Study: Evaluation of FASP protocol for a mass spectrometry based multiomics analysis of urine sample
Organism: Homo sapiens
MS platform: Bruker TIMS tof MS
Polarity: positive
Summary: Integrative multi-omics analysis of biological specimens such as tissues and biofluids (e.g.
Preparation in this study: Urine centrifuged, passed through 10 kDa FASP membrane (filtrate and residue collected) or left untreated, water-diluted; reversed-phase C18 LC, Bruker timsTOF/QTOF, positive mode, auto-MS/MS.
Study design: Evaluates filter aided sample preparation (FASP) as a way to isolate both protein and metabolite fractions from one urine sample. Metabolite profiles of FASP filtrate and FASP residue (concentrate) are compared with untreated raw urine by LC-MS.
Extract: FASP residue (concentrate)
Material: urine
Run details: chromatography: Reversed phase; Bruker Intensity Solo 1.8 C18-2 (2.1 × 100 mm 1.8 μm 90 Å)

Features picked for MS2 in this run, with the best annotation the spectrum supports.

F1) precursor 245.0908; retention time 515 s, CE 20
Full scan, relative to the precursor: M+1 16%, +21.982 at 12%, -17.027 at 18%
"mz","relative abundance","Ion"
"41.038","3",""
"55.017","4","C3H3O+ (C10H10N2O2 lost)"
"65.039","3",""
"81.070","3",""
"114.045","2",""
"115.054","78","C9H7+ (C4H6N2O3 lost)"
"116.057","10",""
"130.065","19","C9H8N+ (C4H5NO3 lost)"
"142.064","13","C10H8N+ (C3H5NO3 lost)"
"170.059","100","C11H8NO+ (C2H5NO2 lost)"
"171.063","13",""
What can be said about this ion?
Ion C13H13N2O3+, likely [M+H]+ of C13H12N2O3; structure open. Likely class: Carboxylic acids and derivatives.
Possible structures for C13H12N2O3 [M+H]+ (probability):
- Indolyl-3-acryloylglycine, O=C(O)CNC(=O)C=Cc1c[nH]c2ccccc12: 30%
- 2-[3-(1H-indol-2-yl)prop-2-enoylamino]acetic acid, O=C(O)CNC(=O)C=Cc1cc2ccccc2[nH]1: 18%
- other: 52%

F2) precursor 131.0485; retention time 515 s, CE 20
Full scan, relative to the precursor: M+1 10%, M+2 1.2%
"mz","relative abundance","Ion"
"44.013","3",""
"50.015","22","C4H2+•"
"51.023","100","C4H3+ (C5H4O lost)"
"52.026","3",""
"53.038","92",""
"54.043","4",""
"55.017","2",""
"65.002","5","C4HO+ (C5H6 lost)"
"68.997","4",""
"77.039","15","C6H5+ (C3H2O lost)"
"78.040","4",""
"103.054","17","C8H7+ (CO lost)"
"105.044","3",""
Best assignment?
The ion is C9H7O+. May be an in-source fragment.

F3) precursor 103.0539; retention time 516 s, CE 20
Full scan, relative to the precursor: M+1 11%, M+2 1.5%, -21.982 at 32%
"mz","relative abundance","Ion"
"50.015","41","C4H2+•"
"51.023","98","C4H3+ (C4H4 lost)"
"52.027","7",""
"53.001","8",""
"53.038","100","C4H5+ (C4H2 lost)"
"54.050","2",""
"54.082","3",""
"62.016","7",""
"77.038","23","C6H5+ (C2H2 lost)"
"103.050","10",""
Identity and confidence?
Ion formula probably C8H7+.

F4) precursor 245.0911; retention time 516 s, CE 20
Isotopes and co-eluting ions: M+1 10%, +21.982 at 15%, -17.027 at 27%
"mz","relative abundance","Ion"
"43.018","3",""
"55.018","3",""
"57.070","3",""
"63.024","3",""
"65.038","3",""
"67.054","4",""
"72.081","3",""
"74.061","2",""
"76.038","3",""
"103.054","5","C8H7+ (C5H6N2O3 lost)"
"115.054","84","C9H7+ (C4H6N2O3 lost)"
"116.048","3",""
"116.058","6",""
"130.065","51","C9H8N+ (C4H5NO3 lost)"
"141.055","8","C7H9O3+ (C6H4N2 lost)"
"142.063","10",""
"151.075","4","C9H11O2+ (C4H2N2O lost)"
"163.117","2",""
"165.054","2",""
"170.060","100","C11H8NO+ (C2H5NO2 lost)"
"171.063","13",""
"172.077","4",""
What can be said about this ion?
Ion C13H13N2O3+, likely [M+H]+ of C13H12N2O3; structure open. Likely class: Carboxylic acids and derivatives.
Possible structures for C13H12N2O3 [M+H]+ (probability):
- Indolyl-3-acryloylglycine, O=C(O)CNC(=O)C=Cc1c[nH]c2ccccc12: 30%
- 2-[3-(1H-indol-2-yl)prop-2-enoylamino]acetic acid, O=C(O)CNC(=O)C=Cc1cc2ccccc2[nH]1: 18%
- other: 52%

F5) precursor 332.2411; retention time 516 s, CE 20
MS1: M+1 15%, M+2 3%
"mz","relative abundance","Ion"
"41.039","11","C3H5+"
"43.017","14","C2H3O+"
"43.054","9","C3H7+"
"57.034","27",""
"60.080","52","C3H10N+"
"69.069","20","C5H9+"
"85.028","56","C4H5O2+"
"105.069","12","C8H9+"
"115.053","8","C9H7+"
"138.056","9",""
"144.080","9","C10H10N+ (C7H24O5 lost)"
"153.127","14","C10H17O+ (C7H17NO4 lost)"
"155.024","10",""
"157.049","9","C7H9O4+ (C10H25NO lost)"
"159.115","8","C12H15+ (C5H19NO5 lost)"
"168.092","10","C13H12+•"
"181.085","8","C10H13O3+ (C7H21NO2 lost)"
"188.069","8",""
"205.095","10",""
"256.140","8",""
"272.173","9",""
"332.241","100","precursor"
Identity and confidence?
CAR 10:0;O, C17H33NO5, [M+H]+; acylcarnitine by its class-specific fragments.

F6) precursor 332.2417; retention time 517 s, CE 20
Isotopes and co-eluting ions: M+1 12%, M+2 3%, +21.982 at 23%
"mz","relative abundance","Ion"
"41.038","29","C3H5+"
"55.020","13",""
"57.034","16","C3H5O+"
"60.080","53","C3H10N+"
"67.054","13","C5H7+"
"69.071","13","C5H9+"
"84.090","14",""
"85.028","73","C4H5O2+"
"93.068","10",""
"93.083","10",""
"129.069","14","C10H9+"
"131.084","12",""
"135.114","17",""
"141.068","17","C11H9+ (C6H25NO5 lost)"
"142.064","14","C10H8N+ (C7H26O5 lost)"
"145.065","10","C10H9O+ (C7H25NO4 lost)"
"153.127","14","C10H17O+ (C7H17NO4 lost)"
"156.092","11","C12H12+•"
"217.015","12",""
"221.119","13",""
"255.160","16",""
"332.241","100","precursor"
Identity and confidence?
CAR 10:0;O, C17H33NO5, [M+H]+; acylcarnitine by its class-specific fragments.

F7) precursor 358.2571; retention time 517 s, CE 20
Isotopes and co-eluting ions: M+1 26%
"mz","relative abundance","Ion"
"41.038","15","C3H5+"
"42.010","7",""
"43.017","22","C2H3O+"
"53.044","7",""
"55.054","13","C4H7+"
"57.033","7","C3H5O+"
"60.080","19","C3H10N+"
"67.055","7",""
"81.070","20","C6H9+"
"84.083","6",""
"85.029","29","C4H5O2+"
"95.047","6",""
"110.037","7","C6H6O2+•"
"117.032","6","C8H5O+"
"126.127","6","C8H16N+"
"137.131","9",""
"147.042","9",""
"182.083","14",""
"183.098","7",""
"219.064","9",""
"281.173","9",""
"358.257","100","precursor"
What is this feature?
acylcarnitine; CAR 12:1;O; C19H35NO5; [M+H]+.

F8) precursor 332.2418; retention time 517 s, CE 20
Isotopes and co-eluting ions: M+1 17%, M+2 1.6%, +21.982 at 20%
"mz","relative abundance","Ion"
"41.038","12","C3H5+"
"43.018","30","C2H3O+"
"45.033","16","C2H5O+"
"55.055","39","C4H7+"
"57.034","38","C3H5O+"
"57.070","22","C4H9+"
"60.081","58","C3H10N+"
"61.040","9",""
"67.054","10","C5H7+"
"81.034","16",""
"85.029","78","C4H5O2+"
"86.028","9",""
"91.054","10","C7H7+"
"117.070","9","C9H9+"
"135.115","11",""
"145.051","11",""
"153.127","21","C10H17O+ (C7H17NO4 lost)"
"161.134","10",""
"166.087","15",""
"277.145","16",""
"295.166","10",""
"332.243","100","precursor"
Which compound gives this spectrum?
CAR 10:0;O, C17H33NO5, [M+H]+; acylcarnitine by its class-specific fragments.

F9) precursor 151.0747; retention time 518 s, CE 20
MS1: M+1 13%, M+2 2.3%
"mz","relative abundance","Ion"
"43.018","50","C2H3O+ (C7H8O lost)"
"53.038","100","C4H5+ (C5H6O2 lost)"
"55.054","41","C4H7+ (C5H4O2 lost)"
"67.053","66","C5H7+ (C4H4O2 lost)"
"79.057","32",""
"123.026","39",""
"123.079","10","C8H11O+ (CO lost)"
Annotation?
The ion is C9H11O2+.

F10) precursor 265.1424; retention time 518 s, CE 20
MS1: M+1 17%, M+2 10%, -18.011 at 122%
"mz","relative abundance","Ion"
"41.039","13","C3H5+"
"43.018","14","C2H3O+"
"43.054","6","C3H7+"
"45.033","11","C2H5O+"
"55.054","31","C4H7+"
"67.054","31","C5H7+ (C10H14O4 lost)"
"69.034","6","C4H5O+ (C11H16O3 lost)"
"69.069","6","C5H9+ (C10H12O4 lost)"
"79.055","12",""
"99.078","5",""
"123.080","18","C8H11O+ (C7H10O3 lost)"
"127.053","7","C10H7+ (C5H14O4 lost)"
"131.048","7","C9H7O+ (C6H14O3 lost)"
"141.128","7","C9H17O+ (C6H4O3 lost)"
"143.084","7",""
"145.063","11","C10H9O+ (C5H12O3 lost)"
"151.075","100","C9H11O2+ (C6H10O2 lost)"
"152.079","17",""
"162.069","8",""
"162.091","7",""
"209.130","6",""
"237.161","6",""
What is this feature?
The ion is C15H21O4+.
Possible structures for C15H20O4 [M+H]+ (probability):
- Gamma-CEHC, Cc1c(O)cc2c(c1C)OC(C)(CCC(=O)O)CC2: 9%
- Cc1cc(O)c(C)c2c1OC(C)(CCC(=O)O)CC2: 7%
- other: 84%

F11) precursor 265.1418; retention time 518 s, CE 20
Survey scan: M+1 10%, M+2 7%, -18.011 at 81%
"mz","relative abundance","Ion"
"43.018","18","C2H3O+"
"43.054","19","C3H7+"
"53.038","17","C4H5+"
"55.054","27","C4H7+"
"67.054","21","C5H7+ (C10H14O4 lost)"
"79.052","7",""
"95.086","7","C7H11+ (C8H10O4 lost)"
"103.053","7","C8H7+ (C7H14O4 lost)"
"106.065","6",""
"107.048","6","C7H7O+ (C8H14O3 lost)"
"109.062","7",""
"115.054","6","C9H7+ (C6H14O4 lost)"
"123.080","14","C8H11O+ (C7H10O3 lost)"
"124.081","6",""
"127.076","6","C7H11O2+ (C8H10O2 lost)"
"131.048","25","C9H7O+ (C6H14O3 lost)"
"151.075","100","C9H11O2+ (C6H10O2 lost)"
"203.108","15",""
"204.133","5",""
"207.115","6",""
"246.118","6",""
"247.130","5",""
Best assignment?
The ion is C15H21O4+.
Possible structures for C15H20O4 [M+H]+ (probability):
- Gamma-CEHC, Cc1c(O)cc2c(c1C)OC(C)(CCC(=O)O)CC2: 40%
- Cc1cc(O)c(C)c2c1OC(C)(CCC(=O)O)CC2: 10%
- other: 50%

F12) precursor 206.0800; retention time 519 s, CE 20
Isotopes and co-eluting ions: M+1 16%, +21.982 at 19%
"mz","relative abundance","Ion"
"43.018","16","C2H3O+ (C9H9NO2 lost)"
"51.023","9","C4H3+ (C7H9NO3 lost)"
"53.038","79","C4H5+ (C7H7NO3 lost)"
"55.018","39","C3H3O+ (C8H9NO2 lost)"
"55.054","39","C4H7+ (C7H5NO3 lost)"
"57.034","4","C3H5O+ (C8H7NO2 lost)"
"61.029","3",""
"65.005","4",""
"73.029","7",""
"77.037","16","C6H5+ (C5H7NO3 lost)"
"79.054","6","C6H7+ (C5H5NO3 lost)"
"81.070","5","C6H9+ (C5H3NO3 lost)"
"83.085","5",""
"103.053","28","C8H7+ (C3H5NO3 lost)"
"104.057","4",""
"107.083","4",""
"115.052","3",""
"125.096","3",""
"131.048","100","C9H7O+ (C2H5NO2 lost)"
"132.051","7",""
"145.099","4",""
"157.062","4",""
Identity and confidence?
The ion is C11H12NO3+.

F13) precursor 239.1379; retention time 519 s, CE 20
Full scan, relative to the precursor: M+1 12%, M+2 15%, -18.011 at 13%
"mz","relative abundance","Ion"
"41.038","8","C3H5+ (C9H14N2O3 lost)"
"42.033","5","C2H4N+ (C10H15NO3 lost)"
"43.018","27","C2H3O+ (C10H16N2O2 lost)"
"45.034","10","C2H5O+ (C10H14N2O2 lost)"
"55.054","18","C4H7+ (C8H12N2O3 lost)"
"56.049","19","C3H6N+ (C9H13NO3 lost)"
"67.054","9","C5H7+ (C7H12N2O3 lost)"
"68.049","6","C4H6N+ (C8H13NO3 lost)"
"80.050","5","C5H6N+ (C7H13NO3 lost)"
"82.067","11",""
"84.081","25","C5H10N+ (C7H9NO3 lost)"
"86.060","4",""
"91.055","5","C7H7+ (C5H12N2O3 lost)"
"106.065","4","C7H8N+ (C5H11NO3 lost)"
"118.064","5",""
"119.070","3",""
"128.063","3",""
"130.084","8",""
"134.096","100","C9H12N+ (C3H7NO3 lost)"
"135.101","5",""
"197.127","18","C10H17N2O2+ (C2H2O lost)"
"223.167","3",""
Best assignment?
Ion C12H19N2O3+, likely [M+H]+ of C12H18N2O3; structure open.
Possible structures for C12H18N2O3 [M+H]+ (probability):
- CC(=O)NC(CCCCn1cccc1)C(=O)O (in silico): 12%
- CC(=O)c1cccn1CCCCC(N)C(=O)O (in silico): 7%
- other: 81%

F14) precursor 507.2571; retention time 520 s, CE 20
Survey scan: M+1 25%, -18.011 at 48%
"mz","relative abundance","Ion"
"55.054","22","C4H7+"
"133.100","53","C10H13+"
"145.100","51","C11H13+"
"147.117","32","C11H15+"
"155.085","22","C12H11+"
"157.102","19",""
"159.115","22",""
"195.115","39",""
"227.180","22",""
"277.194","32","C21H25+"
"283.204","18","C20H27O+"
"295.204","61","C21H27O+"
"296.208","18",""
"301.214","20","C20H29O2+"
"313.215","100","C21H29O2+ (C6H10O7 lost)"
"314.218","22",""
"331.224","48","C21H31O3+ (C6H8O6 lost)"
"332.229","19",""
"459.236","19","C26H35O7+ (CH4O2 lost)"
"460.237","17",""
"471.234","44","C27H35O7+ (2 H2O lost)"
"489.248","46","C27H37O8+ (H2O lost)"
Identity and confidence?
The ion is C27H39O9+.
Possible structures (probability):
- Cortolone-3-glucuronide, CC12CC(OC3OC(C(=O)O)C(O)C(O)C3O)CCC1CCC1C2C(=O)CC2(C)C1CCC2(O)C(O)CO as [M+H-2H2O]+: 18%
- CC12CCC(OC3OC(C(=O)O)C(O)C(O)C3O)CC1CCC1C2C(O)CC2(C)C1CCC2(O)C(=O)CO as [M+H-2H2O]+: 11%
- CC12CC(=O)C3C(CCC4CC(OC5OC(C(=O)O)C(O)C(O)C5O)CCC43C)C1CCC2C(=O)CO as [M+H-H2O]+: 6%
- CC12CC(=O)C3C(CCC4CC(O)CCC43C)C1CCC2C(=O)COC1OC(C(=O)O)C(O)C(O)C1O as [M+H-H2O]+: 4%
- other: 61%

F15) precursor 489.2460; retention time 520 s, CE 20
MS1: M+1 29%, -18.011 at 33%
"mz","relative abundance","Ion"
"43.017","17","C2H3O+"
"45.034","18","C2H5O+"
"95.012","18","C5H3O2+"
"103.037","22",""
"119.085","26","C9H11+"
"133.103","22",""
"141.017","25","C6H5O4+"
"145.100","20","C11H13+"
"148.029","17",""
"151.108","19",""
"159.116","26","C12H15+"
"161.096","16","C11H13O+"
"175.106","23",""
"190.096","17",""
"227.180","16","C17H23+"
"267.207","19",""
"285.219","16","C20H29O+"
"295.204","100","C21H27O+ (C6H10O7 lost)"
"313.216","44","C21H29O2+ (C6H8O6 lost)"
"316.155","18",""
"471.236","24","C27H35O7+ (H2O lost)"
"489.245","30","precursor"
Identity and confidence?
The ion is C27H37O8+.

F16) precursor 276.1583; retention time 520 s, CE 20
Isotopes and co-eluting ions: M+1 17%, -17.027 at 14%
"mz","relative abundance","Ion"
"43.019","21","C2H3O+"
"44.050","44","C2H6N+"
"53.039","68","C4H5+"
"67.055","41","C5H7+"
"71.049","16","C4H7O+"
"79.056","16",""
"86.096","17","C5H12N+ (C11H10O3 lost)"
"95.084","17",""
"103.052","23",""
"112.074","41",""
"123.043","46","C7H7O2+ (C9H15NO lost)"
"129.067","17",""
"131.049","100","C9H7O+ (C7H15NO2 lost)"
"144.091","15",""
"154.129","15",""
"163.073","21",""
"173.094","24",""
"179.089","18",""
"205.102","17",""
"205.121","30","C13H17O2+ (C3H5NO lost)"
"209.080","16",""
"276.160","43","precursor"
What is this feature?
The ion is C16H22NO3+.

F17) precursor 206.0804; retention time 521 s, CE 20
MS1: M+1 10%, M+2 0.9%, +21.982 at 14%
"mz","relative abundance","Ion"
"41.039","7","C3H5+ (C8H7NO3 lost)"
"43.018","8","C2H3O+ (C9H9NO2 lost)"
"50.015","7",""
"51.023","16","C4H3+ (C7H9NO3 lost)"
"53.038","68","C4H5+ (C7H7NO3 lost)"
"54.041","6",""
"55.018","19","C3H3O+ (C8H9NO2 lost)"
"55.054","75","C4H7+ (C7H5NO3 lost)"
"65.006","14",""
"67.053","5","C5H7+ (C6H5NO3 lost)"
"77.038","11","C6H5+ (C5H7NO3 lost)"
"78.042","7",""
"91.053","8","C7H7+ (C4H5NO3 lost)"
"103.054","31","C8H7+ (C3H5NO3 lost)"
"104.055","4",""
"105.044","11",""
"115.054","5","C9H7+ (C2H5NO3 lost)"
"119.049","5","C8H7O+ (C3H5NO2 lost)"
"131.049","100","C9H7O+ (C2H5NO2 lost)"
"132.052","7",""
"143.086","5",""
"175.074","5",""
What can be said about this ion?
The ion is C11H12NO3+.

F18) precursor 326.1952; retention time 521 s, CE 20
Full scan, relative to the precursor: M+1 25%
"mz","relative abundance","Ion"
"43.055","23","C3H7+"
"45.057","12",""
"53.038","15","C4H5+"
"55.017","19","C3H3O+"
"55.053","10",""
"59.049","10","C3H7O+"
"60.080","36","C3H10N+"
"61.038","11",""
"67.056","11",""
"81.072","12",""
"84.054","12",""
"84.080","10","C5H10N+"
"85.028","42","C4H5O2+"
"95.049","14","C6H7O+"
"122.956","11",""
"137.057","11",""
"165.089","53",""
"183.101","100","C10H15O3+ (C7H13NO2 lost)"
"184.106","15",""
"267.120","33",""
"268.123","15",""
"326.193","41","precursor"
Which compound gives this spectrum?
Level 3: CAR 10:3;O | C17H27NO5 | [M+H]+.

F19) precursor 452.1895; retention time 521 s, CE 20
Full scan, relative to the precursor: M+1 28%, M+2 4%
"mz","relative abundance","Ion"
"112.075","5","C6H10NO+"
"123.043","21","C7H7O2+"
"138.091","14","C8H12NO+"
"149.058","4","C9H9O2+"
"275.147","2",""
"276.158","100","C16H22NO3+ (C6H8O6 lost)"
"277.162","17",""
"452.190","3","precursor"
What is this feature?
Ion C22H30NO9+, likely [M+H]+ of C22H29NO9; structure open.
Possible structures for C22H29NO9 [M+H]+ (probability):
- O=C(O)C1OC(Oc2cc(CCC=CC(=O)N3CCCCC3)ccc2O)C(O)C(O)C1O (in silico): 8%
- O=C(O)C1OC(Oc2ccc(CCC=CC(=O)N3CCCCC3)cc2O)C(O)C(O)C1O (in silico): 3%
- other: 89%

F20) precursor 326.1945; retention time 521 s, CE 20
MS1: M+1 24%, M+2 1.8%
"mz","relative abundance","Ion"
"45.033","11","C2H5O+"
"46.065","25","C2H8N+"
"53.038","7","C4H5+"
"55.018","13","C3H3O+"
"55.055","14","C4H7+"
"57.034","19","C3H5O+"
"60.080","25","C3H10N+"
"61.039","6",""
"76.040","6","C2H6NO2+"
"84.081","11",""
"85.028","48","C4H5O2+"
"86.032","6",""
"86.097","7","C5H12N+"
"144.101","9","C7H14NO2+ (C10H14O3 lost)"
"145.103","6",""
"165.090","42","C10H13O2+ (C7H15NO3 lost)"
"182.023","6",""
"183.101","100","C10H15O3+ (C7H13NO2 lost)"
"184.101","6",""
"267.123","44",""
"309.110","7",""
"326.194","50","precursor"
What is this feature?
Fragments are those of a acylcarnitine. Mass fits CAR 10:3;O, C17H27NO5, as [M+H]+.

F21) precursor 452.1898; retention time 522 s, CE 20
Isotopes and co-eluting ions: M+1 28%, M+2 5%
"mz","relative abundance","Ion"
"86.096","3",""
"112.075","2",""
"123.043","24","C7H7O2+"
"138.091","15","C8H12NO+"
"149.060","3",""
"153.115","2",""
"154.122","6","C9H16NO+"
"189.054","4",""
"274.142","4","C16H20NO3+ (C6H10O6 lost)"
"275.147","4",""
"276.159","100","C16H22NO3+ (C6H8O6 lost)"
"277.163","12",""
"452.191","2","precursor"
Identity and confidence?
Ion C22H30NO9+, likely [M+H]+ of C22H29NO9; structure open. Likely class: Organooxygen compounds.
Possible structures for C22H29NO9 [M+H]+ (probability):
- O=C(O)C1OC(Oc2cc(CCC=CC(=O)N3CCCCC3)ccc2O)C(O)C(O)C1O (in silico): 8%
- O=C(O)C1OC(Oc2ccc(CCC=CC(=O)N3CCCCC3)cc2O)C(O)C(O)C1O (in silico): 3%
- other: 89%

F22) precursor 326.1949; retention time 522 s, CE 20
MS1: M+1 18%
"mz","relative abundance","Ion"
"41.039","4","C3H5+"
"44.049","6","C2H6N+"
"45.035","5",""
"45.060","5",""
"46.065","6","C2H8N+"
"53.038","8","C4H5+"
"55.017","5","C3H3O+"
"55.056","5",""
"57.033","17","C3H5O+"
"57.069","9","C4H9+"
"60.080","34","C3H10N+"
"81.034","8","C5H5O+"
"85.028","82","C4H5O2+"
"108.019","4",""
"149.069","5",""
"165.091","47","C10H13O2+ (C7H15NO3 lost)"
"166.093","4",""
"183.101","100","C10H15O3+ (C7H13NO2 lost)"
"184.103","7",""
"261.143","5",""
"267.122","54","C14H19O5+ (C3H9N lost)"
"326.195","79","precursor"
What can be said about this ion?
Level 3: CAR 10:3;O | C17H27NO5 | [M+H]+.

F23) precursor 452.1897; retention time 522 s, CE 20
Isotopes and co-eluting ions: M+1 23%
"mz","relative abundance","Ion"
"69.070","3",""
"86.097","3",""
"112.075","2",""
"123.044","18","C7H7O2+"
"138.091","9","C8H12NO+"
"149.059","2",""
"154.123","3",""
"190.058","3",""
"275.146","3",""
"276.159","100","C16H22NO3+ (C6H8O6 lost)"
"277.142","3",""
"277.162","14",""
What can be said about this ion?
Ion C22H30NO9+, likely [M+H]+ of C22H29NO9; structure open.
Possible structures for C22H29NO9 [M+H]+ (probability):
- O=C(O)C1OC(Oc2cc(CCC=CC(=O)N3CCCCC3)ccc2O)C(O)C(O)C1O (in silico): 8%
- O=C(O)C1OC(Oc2ccc(CCC=CC(=O)N3CCCCC3)cc2O)C(O)C(O)C1O (in silico): 3%
- other: 89%

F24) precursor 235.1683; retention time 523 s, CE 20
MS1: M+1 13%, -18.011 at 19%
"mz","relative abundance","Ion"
"41.039","33","C3H5+ (C12H18O2 lost)"
"43.018","100","C2H3O+ (C13H20O lost)"
"45.032","29","C2H5O+ (C13H18O lost)"
"53.038","99","C4H5+ (C11H18O2 lost)"
"55.018","65","C3H3O+ (C12H20O lost)"
"55.054","86","C4H7+ (C11H16O2 lost)"
"57.033","38","C3H5O+ (C12H18O lost)"
"69.070","36","C5H9+ (C10H14O2 lost)"
"79.052","36",""
"90.045","34",""
"105.070","36","C8H9+ (C7H14O2 lost)"
"109.099","47",""
"115.055","28","C9H7+ (C6H16O2 lost)"
"119.082","26",""
"125.076","37",""
"133.100","46","C10H13+ (C5H10O2 lost)"
"147.116","26","C11H15+ (C4H8O2 lost)"
"159.116","28","C12H15+ (C3H8O2 lost)"
"160.051","35",""
"161.059","31",""
"161.132","27","C12H17+ (C3H6O2 lost)"
"193.084","34",""
Which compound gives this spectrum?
The ion is C15H23O2+.

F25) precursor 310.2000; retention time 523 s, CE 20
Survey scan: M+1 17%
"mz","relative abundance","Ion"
"43.055","4","C3H7+"
"55.054","23","C4H7+"
"57.034","4",""
"60.081","49","C3H10N+"
"67.053","6",""
"71.048","4","C4H7O+"
"79.054","3",""
"81.070","5","C6H9+"
"85.028","100","C4H5O2+"
"107.048","6",""
"107.085","5","C8H11+"
"109.100","7","C8H13+"
"121.101","9","C9H13+ (C8H15NO4 lost)"
"123.116","3",""
"128.061","5",""
"144.100","6",""
"149.097","6",""
"151.110","6",""
"233.108","3",""
"251.126","11","C14H19O4+ (C3H9N lost)"
"253.143","8","C14H21O4+ (C3H7N lost)"
"310.200","39","precursor"
What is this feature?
Level 3: CAR 10:3 | C17H27NO4 | [M+H]+.
